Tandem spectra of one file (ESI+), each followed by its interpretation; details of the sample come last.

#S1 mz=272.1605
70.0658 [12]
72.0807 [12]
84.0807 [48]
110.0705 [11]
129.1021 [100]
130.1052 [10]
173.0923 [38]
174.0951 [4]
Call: Tentative composition C12H22N3O4+. Confidence 0.90. RT 0.7 min.
Peaks: 70.0658 C4H8N+; 72.0807 C4H10N+; 84.0807 C5H10N+; 110.0705 C5H8N3+; 173.0923 C7H13N2O3+ loss of C5H9NO

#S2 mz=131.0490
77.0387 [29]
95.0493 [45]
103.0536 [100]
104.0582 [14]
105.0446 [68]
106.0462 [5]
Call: The ion is C9H7O+. Confidence 1.00. RT 0.7 min.
Peaks: 77.0387 C6H5+ loss of C3H2O; 103.0536 C8H7+ loss of CO

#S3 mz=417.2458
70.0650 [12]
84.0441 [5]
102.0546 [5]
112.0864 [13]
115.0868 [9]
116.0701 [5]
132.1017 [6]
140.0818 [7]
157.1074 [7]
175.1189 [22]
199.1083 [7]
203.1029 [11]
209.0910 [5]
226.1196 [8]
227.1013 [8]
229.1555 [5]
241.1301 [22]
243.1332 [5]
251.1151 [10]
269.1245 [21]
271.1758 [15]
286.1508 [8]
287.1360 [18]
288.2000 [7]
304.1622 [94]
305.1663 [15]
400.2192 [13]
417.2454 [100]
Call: Ion C17H33N6O6+, likely [M+H]+ of C17H32N6O6; structure open. Confidence 0.94. RT 0.8 min.
Peaks: 70.0650 C4H8N+; 84.0441 C4H6NO+; 102.0546 C4H8NO2+; 112.0864 C5H10N3+; 115.0868 C5H11N2O+; 116.0701 C5H10NO2+; 132.1017 C6H14NO2+; 140.0818 C6H10N3O+; 157.1074 C6H13N4O+; 175.1189 C6H15N4O2+; 199.1083 C9H15N2O3+; 209.0910 C10H13N2O3+; 227.1013 C10H15N2O4+; 251.1151 C13H17NO4+•; 269.1245 C11H17N4O4+; 271.1758 C12H23N4O3+; 286.1508 C11H20N5O4+; 287.1360 C13H21NO6+•; 400.2192 C17H30N5O6+ loss of NH3; 417.2454 C17H33N6O6+ (precursor)

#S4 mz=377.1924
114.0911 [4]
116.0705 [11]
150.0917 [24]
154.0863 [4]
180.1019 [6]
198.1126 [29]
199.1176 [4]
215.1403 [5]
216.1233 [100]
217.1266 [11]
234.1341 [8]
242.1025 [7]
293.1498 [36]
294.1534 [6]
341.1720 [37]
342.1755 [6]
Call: Ion C16H29N2O8+, likely [M+H]+ of C16H28N2O8; structure open. Likely class: Carboxylic acids and derivatives. Confidence 0.99. RT 0.8 min.
Structure candidates for C16H28N2O8 [M+H]+, most likely first: CC(C)C(NCC(=O)C(O)C(O)C(O)CO)C(=O)N1CCCC1C(=O)O (in silico), p=14%; not listed, p=86%
Peaks: 114.0911 C6H12NO+; 116.0705 C5H10NO2+; 150.0917 C9H12NO+; 154.0863 C8H12NO2+; 180.1019 C10H14NO2+; 198.1126 C10H16NO3+; 216.1233 C10H18NO4+; 234.1341 C10H20NO5+; 242.1025 C11H16NO5+; 293.1498 C15H21N2O4+ loss of CH8O4

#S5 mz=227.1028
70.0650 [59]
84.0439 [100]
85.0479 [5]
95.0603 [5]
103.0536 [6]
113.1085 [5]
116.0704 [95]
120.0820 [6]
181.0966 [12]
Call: The ion is C10H15N2O4+. Likely class: Carboxylic acids and derivatives. Confidence 1.00. RT 0.8 min.
Peaks: 70.0650 C4H8N+; 84.0439 C4H6NO+; 95.0603 C5H7N2+; 103.0536 C8H7+; 116.0704 C5H10NO2+; 181.0966 C9H13N2O2+ loss of CH2O2

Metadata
Source given for the study: food metagenome
Acquired on: maXis
Preparation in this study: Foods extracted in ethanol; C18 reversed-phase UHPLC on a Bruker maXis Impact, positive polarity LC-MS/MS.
Study design: Untargeted LC-MS/MS metabolomics of simple and complex foods extracted in ethanol, part of a global food survey (plate 1). Samples were run at different dilutions alongside solvent blanks and standard mixes.
This injection: method: C18 RP-UHPLC, positive mode, maXis Impact; material: food; extract: ethanol; dose: 10x dilution
Data set: FOOD Project - Plate 1
Keywords: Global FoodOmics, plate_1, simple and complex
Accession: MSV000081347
